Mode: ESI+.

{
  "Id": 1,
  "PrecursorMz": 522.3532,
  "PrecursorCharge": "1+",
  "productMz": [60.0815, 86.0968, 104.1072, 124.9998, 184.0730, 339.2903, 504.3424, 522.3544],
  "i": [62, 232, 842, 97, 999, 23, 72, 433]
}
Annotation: [M+H]+ of LPC 18:1, C26H52NO7P (rule-based lipid annotation). Double-bond position and branching are not determined. RT 1.7 min.

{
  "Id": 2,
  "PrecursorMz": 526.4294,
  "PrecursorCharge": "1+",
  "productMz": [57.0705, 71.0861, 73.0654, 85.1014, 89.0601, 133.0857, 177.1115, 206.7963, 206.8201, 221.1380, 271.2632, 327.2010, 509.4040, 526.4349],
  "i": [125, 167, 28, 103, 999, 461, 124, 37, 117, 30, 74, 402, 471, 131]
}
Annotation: Likely formula C27H56O8 ([M+NH4]+, ion C27H60NO8+). RT 1.8 min.
Candidates for C27H56O8 [M+NH4]+, with the chance of each: CCCCCCCCCCCCCOCCOCCOCCOCCOCCOCCOCCO, p=0.19 | CCCCCCCCCCCC(C)OCCOCCOCCOCCOCCOCCOCCO (in silico), p=0.10 | none of these, p=0.71

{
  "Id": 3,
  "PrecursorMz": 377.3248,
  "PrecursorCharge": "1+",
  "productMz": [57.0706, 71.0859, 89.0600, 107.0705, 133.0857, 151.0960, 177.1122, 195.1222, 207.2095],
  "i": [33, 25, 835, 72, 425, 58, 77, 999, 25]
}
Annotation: Likely formula C21H44O5 ([M+H]+, ion C21H45O5+). RT 1.8 min.
Candidates for C21H44O5 [M+H]+, with the chance of each: 2-[2-[2-(2-tridecoxyethoxy)ethoxy]ethoxy]ethanol, CCCCCCCCCCCCCOCCOCCOCCOCCO, p=0.46 | 2-[2-[2-[2-(11-methyldodecoxy)ethoxy]ethoxy]ethoxy]ethanol, CC(C)CCCCCCCCCCOCCOCCOCCOCCO, p=0.03 | none of these, p=0.51

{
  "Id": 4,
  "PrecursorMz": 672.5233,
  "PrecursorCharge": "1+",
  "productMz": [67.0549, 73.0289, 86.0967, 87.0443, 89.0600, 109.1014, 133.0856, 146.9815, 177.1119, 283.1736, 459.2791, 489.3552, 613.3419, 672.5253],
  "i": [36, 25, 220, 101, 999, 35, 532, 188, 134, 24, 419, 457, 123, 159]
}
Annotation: The ion is C34H74NO11+. Likely class: Organooxygen compounds. RT 2.0 min.

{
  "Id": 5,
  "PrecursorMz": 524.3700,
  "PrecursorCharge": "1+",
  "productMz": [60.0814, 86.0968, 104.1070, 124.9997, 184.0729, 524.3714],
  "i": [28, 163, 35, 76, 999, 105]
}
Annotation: LPC 18:0, C26H54NO7P, [M+H]+; lysophosphatidylcholine by its class-specific fragments. The spectrum gives chain length, not branching or attachment site. RT 2.1 min.

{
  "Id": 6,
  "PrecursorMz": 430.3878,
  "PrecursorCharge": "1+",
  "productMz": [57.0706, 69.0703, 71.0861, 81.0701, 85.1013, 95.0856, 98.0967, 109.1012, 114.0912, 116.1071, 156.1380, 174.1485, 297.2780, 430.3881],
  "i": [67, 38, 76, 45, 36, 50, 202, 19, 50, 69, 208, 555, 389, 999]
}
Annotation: Likely formula C25H51NO4 ([M+H]+, ion C25H52NO4+). RT 2.0 min.
Candidates for C25H51NO4 [M+H]+, with the chance of each: CCCCCCCCCCCCCCCC(=O)OC(C)CN(CC(C)O)CC(C)O (in silico), p=0.19 | none of these, p=0.81

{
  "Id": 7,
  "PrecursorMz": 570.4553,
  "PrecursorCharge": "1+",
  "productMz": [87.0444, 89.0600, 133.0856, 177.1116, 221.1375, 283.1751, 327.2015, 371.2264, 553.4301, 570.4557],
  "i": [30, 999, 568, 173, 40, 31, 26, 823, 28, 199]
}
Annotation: Likely formula C29H60O9 ([M+NH4]+, ion C29H64NO9+). RT 1.6 min.
Candidates for C29H60O9 [M+NH4]+, with the chance of each: CCCCCCCCCCCC(C)OCCOCCOCCOCCOCCOCCOCCOCCO, p=0.26 | CCCCCCCCCCCCCOCCOCCOCCOCCOCCOCCOCCOCCO, p=0.14 | CCCCCCCCCCC(CC)OCCOCCOCCOCCOCCOCCOCCOCCO (in silico), p=0.04 | CCCCCCC(CCCCCC)OCCOCCOCCOCCOCCOCCOCCOCCO (in silico), p=0.03 | none of these, p=0.53

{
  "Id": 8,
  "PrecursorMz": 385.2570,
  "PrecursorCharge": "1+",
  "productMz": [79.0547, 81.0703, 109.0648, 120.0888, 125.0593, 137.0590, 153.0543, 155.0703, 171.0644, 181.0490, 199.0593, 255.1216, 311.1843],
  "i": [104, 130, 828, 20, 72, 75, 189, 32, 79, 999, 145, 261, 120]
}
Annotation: Likely formula C21H36O6 ([M+H]+, ion C21H37O6+). RT 1.5 min.
Candidates for C21H36O6 [M+H]+, with the chance of each: tributyl cyclohexane-1,2,3-tricarboxylate, CCCCOC(=O)C1CCCC(C(=O)OCCCC)C1C(=O)OCCCC, p=0.22 | tributyl cyclohexane-1,2,4-tricarboxylate, CCCCOC(=O)C1CCC(C(=O)OCCCC)C(C(=O)OCCCC)C1, p=0.15 | tris(2-methylpropyl) cyclohexane-1,2,3-tricarboxylate, CC(C)COC(=O)C1CCCC(C(=O)OCC(C)C)C1C(=O)OCC(C)C, p=0.09 | tributyl cyclohexane-1,3,5-tricarboxylate, CCCCOC(=O)C1CC(C(=O)OCCCC)CC(C(=O)OCCCC)C1, p=0.06 | tris(2-methylpropyl) cyclohexane-1,2,4-tricarboxylate, CC(C)COC(=O)C1CCC(C(=O)OCC(C)C)C(C(=O)OCC(C)C)C1, p=0.06 | none of these, p=0.42

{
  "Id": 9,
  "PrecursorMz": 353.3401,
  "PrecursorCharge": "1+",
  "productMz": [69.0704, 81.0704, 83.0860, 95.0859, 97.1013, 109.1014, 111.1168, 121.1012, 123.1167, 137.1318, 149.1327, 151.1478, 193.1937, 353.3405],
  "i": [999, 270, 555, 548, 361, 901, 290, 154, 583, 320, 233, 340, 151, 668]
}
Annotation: Likely formula C23H44O2 ([M+H]+, ion C23H45O2+). RT 2.0 min.

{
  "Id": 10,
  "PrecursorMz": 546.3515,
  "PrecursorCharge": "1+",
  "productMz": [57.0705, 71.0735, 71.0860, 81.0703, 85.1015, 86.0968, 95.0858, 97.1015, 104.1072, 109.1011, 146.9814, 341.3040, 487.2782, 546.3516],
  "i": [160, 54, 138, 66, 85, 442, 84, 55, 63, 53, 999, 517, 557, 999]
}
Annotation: Main product ions: 487.2782 C23H45NaO7P+, 146.9814 C2H5NaO4P+, 86.0968 C5H12N+. The ion is C26H54NNaO7P+. RT 2.2 min.

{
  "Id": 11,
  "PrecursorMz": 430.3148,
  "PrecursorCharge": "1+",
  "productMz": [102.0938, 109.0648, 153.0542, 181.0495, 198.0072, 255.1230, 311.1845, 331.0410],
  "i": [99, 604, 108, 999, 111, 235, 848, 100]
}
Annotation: No annotation. RT 1.5 min.

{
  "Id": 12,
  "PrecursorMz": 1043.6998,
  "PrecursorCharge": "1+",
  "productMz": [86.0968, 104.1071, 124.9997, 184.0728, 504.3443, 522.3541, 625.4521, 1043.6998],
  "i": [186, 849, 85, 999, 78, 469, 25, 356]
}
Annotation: The ion is C52H105N2O14P2+. RT 1.7 min.

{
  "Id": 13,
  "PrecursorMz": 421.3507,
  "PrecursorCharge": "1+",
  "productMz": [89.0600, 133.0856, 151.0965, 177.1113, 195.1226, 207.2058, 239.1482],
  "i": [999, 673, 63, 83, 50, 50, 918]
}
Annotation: Likely formula C23H48O6 ([M+H]+, ion C23H49O6+). RT 1.8 min.
Candidates for C23H48O6 [M+H]+, with the chance of each: 2-[2-[2-[2-(2-tridecoxyethoxy)ethoxy]ethoxy]ethoxy]ethanol, CCCCCCCCCCCCCOCCOCCOCCOCCOCCO, p=0.46 | CC(C)CC(C)CC(C)CC(C)COCCOCCOCCOCCOCCO, p=0.04 | CC(C)CC(C)CCCC(C)CCOCCOCCOCCOCCOCCO, p=0.03 | none of these, p=0.47

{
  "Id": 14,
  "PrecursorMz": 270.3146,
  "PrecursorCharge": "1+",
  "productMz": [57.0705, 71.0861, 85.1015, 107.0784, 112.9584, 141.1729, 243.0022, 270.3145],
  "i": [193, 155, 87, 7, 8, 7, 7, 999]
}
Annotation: The ion is C18H40N+. RT 2.2 min.

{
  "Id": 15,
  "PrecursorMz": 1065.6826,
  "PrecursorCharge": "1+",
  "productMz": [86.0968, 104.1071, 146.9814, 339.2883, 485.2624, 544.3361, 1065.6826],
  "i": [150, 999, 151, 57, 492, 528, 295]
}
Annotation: Peaks explained: 339.2883 C19H40NaO3+, 146.9814 C2H5NaO4P+, 104.1071 C5H14NO+, 86.0968 C5H12N+. The ion is C52H104N2NaO14P2+. Likely class: Glycerophospholipids. RT 1.7 min.

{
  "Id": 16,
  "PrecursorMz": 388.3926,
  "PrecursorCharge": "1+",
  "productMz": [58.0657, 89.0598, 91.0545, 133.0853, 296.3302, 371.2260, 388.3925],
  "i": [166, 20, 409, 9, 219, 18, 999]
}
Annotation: Main product ions: 91.0545 C7H7+, 58.0657 C3H8N+. [M]+ of C27H50N: N-Benzyldimethylstearyl ammonium, CCCCCCCCCCCCCCCCCC[N+](C)(C)Cc1ccccc1, or an isomer much like it. RT 2.2 min.
Candidates for C27H50N [M]+, with the chance of each: N-Benzyldimethylstearyl ammonium, CCCCCCCCCCCCCCCCCC[N+](C)(C)Cc1ccccc1, p=0.97 | none of these, p=0.03

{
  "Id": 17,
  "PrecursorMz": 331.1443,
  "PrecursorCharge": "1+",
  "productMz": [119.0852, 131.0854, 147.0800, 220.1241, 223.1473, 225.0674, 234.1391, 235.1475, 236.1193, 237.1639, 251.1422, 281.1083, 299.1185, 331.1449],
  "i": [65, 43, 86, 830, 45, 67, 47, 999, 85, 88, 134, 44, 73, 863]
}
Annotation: No confident match or formula. RT 1.6 min.

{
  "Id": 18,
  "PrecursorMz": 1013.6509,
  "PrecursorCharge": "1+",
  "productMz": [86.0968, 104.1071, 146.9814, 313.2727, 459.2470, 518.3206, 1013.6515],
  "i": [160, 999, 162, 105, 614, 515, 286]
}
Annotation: Assigned ions: 146.9814 C2H5NaO4P+, 104.1071 C5H14NO+, 86.0968 C5H12N+. The ion is C48H100N2NaO14P2+. RT 1.6 min.

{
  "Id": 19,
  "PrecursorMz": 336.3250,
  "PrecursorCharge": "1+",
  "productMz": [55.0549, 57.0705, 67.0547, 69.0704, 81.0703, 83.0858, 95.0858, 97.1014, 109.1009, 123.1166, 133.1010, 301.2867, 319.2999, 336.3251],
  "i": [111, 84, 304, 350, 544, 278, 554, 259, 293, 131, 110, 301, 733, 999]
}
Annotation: Fragments: 319.2999 C22H39O+, 95.0858 C7H11+, 81.0703 C6H9+. The ion is C22H42NO+. RT 2.1 min.

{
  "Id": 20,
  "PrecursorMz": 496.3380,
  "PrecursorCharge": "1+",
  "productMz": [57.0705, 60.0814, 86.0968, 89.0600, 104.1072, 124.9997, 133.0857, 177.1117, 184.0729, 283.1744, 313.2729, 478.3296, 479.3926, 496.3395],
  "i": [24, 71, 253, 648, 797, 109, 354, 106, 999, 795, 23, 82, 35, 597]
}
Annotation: Fragments are those of a lysophosphatidylcholine. Mass fits LPC 16:0, C24H50NO7P, as [M+H]+. RT 2.0 min.

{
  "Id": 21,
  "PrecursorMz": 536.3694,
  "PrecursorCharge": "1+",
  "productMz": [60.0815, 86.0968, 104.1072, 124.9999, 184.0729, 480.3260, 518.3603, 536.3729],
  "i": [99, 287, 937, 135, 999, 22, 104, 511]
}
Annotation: Lipid: LPC 19:1 (C27H54NO7P, [M+H]+). Double-bond position and branching are not determined. RT 2.0 min.

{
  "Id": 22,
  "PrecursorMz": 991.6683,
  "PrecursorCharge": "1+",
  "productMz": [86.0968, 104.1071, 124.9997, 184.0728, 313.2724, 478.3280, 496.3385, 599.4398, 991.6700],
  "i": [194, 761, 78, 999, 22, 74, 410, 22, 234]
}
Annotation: The ion is C48H101N2O14P2+. RT 1.6 min.

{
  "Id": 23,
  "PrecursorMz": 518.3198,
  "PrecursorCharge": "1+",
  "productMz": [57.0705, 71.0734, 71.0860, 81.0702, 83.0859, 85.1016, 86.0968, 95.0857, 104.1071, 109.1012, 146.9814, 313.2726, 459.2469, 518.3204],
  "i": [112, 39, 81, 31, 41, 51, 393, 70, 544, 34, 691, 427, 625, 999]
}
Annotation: Diagnostic: 104.1071 choline. Lipid LPC 16:0 (C24H50NO7P, [M+Na]+), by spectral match. RT 1.5 min.

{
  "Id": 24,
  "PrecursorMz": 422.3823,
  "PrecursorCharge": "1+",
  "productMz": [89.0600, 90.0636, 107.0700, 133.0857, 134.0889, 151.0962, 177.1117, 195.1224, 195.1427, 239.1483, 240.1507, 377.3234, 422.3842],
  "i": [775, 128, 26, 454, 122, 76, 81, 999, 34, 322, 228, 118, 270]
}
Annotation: Fragments: 195.1224 C8H19O5+, 151.0962 C6H15O4+. Likely formula C23H48O5 ([M+NH4]+, ion C23H52NO5+). RT 1.8 min.
Candidates for C23H48O5 [M+NH4]+, with the chance of each: 2-[2-[2-(2-pentadecoxyethoxy)ethoxy]ethoxy]ethanol, CCCCCCCCCCCCCCCOCCOCCOCCOCCO, p=0.48 | none of these, p=0.52

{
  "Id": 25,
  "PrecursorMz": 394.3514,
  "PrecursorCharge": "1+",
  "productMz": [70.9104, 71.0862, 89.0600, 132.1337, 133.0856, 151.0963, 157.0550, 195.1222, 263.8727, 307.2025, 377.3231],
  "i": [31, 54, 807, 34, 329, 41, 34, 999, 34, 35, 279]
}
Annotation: Likely formula C21H44O5 ([M+NH4]+, ion C21H48NO5+). Likely class: Organooxygen compounds. RT 1.9 min.
Candidates for C21H44O5 [M+NH4]+, with the chance of each: 2-[2-[2-(2-tridecoxyethoxy)ethoxy]ethoxy]ethanol, CCCCCCCCCCCCCOCCOCCOCCOCCO, p=0.13 | 2-[2-[2-(2-tridecan-7-yloxyethoxy)ethoxy]ethoxy]ethanol, CCCCCCC(CCCCCC)OCCOCCOCCOCCO, p=0.06 | CCCCCCCCCCCC(C)OCCOCCOCCOCCO (in silico), p=0.04 | none of these, p=0.77

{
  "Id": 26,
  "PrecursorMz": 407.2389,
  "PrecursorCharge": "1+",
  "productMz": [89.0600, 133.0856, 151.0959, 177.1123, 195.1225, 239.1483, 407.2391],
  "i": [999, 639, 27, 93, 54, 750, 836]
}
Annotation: Likely formula C21H36O6 ([M+Na]+, ion C21H36NaO6+). This ion alone may not settle the call. RT 1.5 min.

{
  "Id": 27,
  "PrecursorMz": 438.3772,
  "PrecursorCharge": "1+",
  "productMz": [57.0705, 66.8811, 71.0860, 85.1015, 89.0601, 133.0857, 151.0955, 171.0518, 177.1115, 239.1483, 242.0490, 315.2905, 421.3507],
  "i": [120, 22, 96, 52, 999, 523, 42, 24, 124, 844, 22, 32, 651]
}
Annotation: Likely formula C23H48O6 ([M+NH4]+, ion C23H52NO6+). Likely class: Organooxygen compounds. RT 1.9 min.
Candidates for C23H48O6 [M+NH4]+, with the chance of each: 2-[2-[2-[2-(2-tridecoxyethoxy)ethoxy]ethoxy]ethoxy]ethanol, CCCCCCCCCCCCCOCCOCCOCCOCCOCCO, p=0.30 | none of these, p=0.70

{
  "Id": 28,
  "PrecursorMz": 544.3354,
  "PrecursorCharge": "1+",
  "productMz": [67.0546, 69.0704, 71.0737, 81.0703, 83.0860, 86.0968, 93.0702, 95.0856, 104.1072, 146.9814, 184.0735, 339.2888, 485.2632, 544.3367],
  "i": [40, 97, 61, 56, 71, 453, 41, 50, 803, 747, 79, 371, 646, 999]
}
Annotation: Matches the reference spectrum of LPC 18:1: C26H52NO7P, ion [M+Na]+. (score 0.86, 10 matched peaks). RT 1.6 min.

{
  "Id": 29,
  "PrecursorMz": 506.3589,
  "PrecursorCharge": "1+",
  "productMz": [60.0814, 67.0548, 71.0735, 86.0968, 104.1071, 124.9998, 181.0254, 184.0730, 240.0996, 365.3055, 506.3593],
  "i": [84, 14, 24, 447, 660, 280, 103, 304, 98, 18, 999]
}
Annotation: Likely formula C26H52NO6P ([M+H]+, ion C26H53NO6P+). Likely class: Glycerophospholipids. RT 1.9 min.

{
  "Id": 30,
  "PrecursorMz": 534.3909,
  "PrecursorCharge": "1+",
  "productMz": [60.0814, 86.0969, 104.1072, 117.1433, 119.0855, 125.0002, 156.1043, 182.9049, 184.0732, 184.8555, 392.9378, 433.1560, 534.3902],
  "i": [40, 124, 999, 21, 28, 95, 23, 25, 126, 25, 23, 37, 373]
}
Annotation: Peaks explained: 184.0732 C5H15NO4P+, 125.0002 C2H6O4P+, 104.1072 C5H14NO+, 86.0969 C5H12N+. The ion is C28H57NO6P+. Likely class: Glycerophospholipids. RT 2.1 min.

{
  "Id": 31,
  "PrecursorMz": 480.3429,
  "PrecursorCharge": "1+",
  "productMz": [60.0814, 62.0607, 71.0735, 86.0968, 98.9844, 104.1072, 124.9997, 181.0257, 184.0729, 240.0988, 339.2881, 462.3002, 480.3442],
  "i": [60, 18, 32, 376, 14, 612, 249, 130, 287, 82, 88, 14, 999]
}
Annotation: The ion is C24H51NO6P+. Likely class: Glycerophospholipids. RT 1.8 min.

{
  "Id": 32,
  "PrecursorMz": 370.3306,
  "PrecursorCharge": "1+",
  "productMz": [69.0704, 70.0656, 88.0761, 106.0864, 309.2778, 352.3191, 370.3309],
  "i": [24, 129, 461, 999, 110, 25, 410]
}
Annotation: Fragment formulas: 106.0864 C4H12NO2+, 88.0761 C4H10NO+, 70.0656 C4H8N+. Level 3: C22H43NO3 | [M+H]+ | FA 18:1 amide of diethanolamine or isomer. Double-bond position and branching are not determined. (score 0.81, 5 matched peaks). RT 2.1 min.

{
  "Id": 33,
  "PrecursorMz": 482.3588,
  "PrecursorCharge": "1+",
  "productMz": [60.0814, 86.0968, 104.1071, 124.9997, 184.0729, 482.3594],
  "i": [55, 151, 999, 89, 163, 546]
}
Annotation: [M+H]+ of LPC O-16:0, C24H52NO6P; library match, given at the level the spectrum supports. Branching and the place of the chain on the backbone are not determined. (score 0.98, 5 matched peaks). RT 1.9 min.

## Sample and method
Source: Homo sapiens
MS platform: Q-Exactive HF
Treatment: before mindfulness training (control)
Time: before training
Study: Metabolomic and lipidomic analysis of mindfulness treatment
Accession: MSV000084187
